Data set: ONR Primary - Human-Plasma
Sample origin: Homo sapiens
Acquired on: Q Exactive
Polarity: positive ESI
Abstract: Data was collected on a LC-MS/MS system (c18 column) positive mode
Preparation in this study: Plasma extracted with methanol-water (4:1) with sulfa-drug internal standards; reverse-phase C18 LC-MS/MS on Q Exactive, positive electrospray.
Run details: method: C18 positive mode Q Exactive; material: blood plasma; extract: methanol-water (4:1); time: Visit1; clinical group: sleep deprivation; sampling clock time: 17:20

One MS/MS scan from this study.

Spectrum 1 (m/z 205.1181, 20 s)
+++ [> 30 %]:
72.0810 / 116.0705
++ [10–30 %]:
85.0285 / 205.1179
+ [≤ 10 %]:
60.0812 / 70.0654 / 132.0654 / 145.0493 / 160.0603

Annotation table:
1 (205.1181): Tentative composition C8H17N2O4+. Likely class: Carboxylic acids and derivatives.
Annotated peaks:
m/z 60.0812 C3H10N+
m/z 70.0654 C4H8N+
m/z 72.0810 C4H10N+
m/z 85.0285 C4H5O2+
m/z 116.0705 C5H10NO2+
m/z 160.0603 C6H10NO4+
m/z 205.1179 C8H17N2O4+ precursor
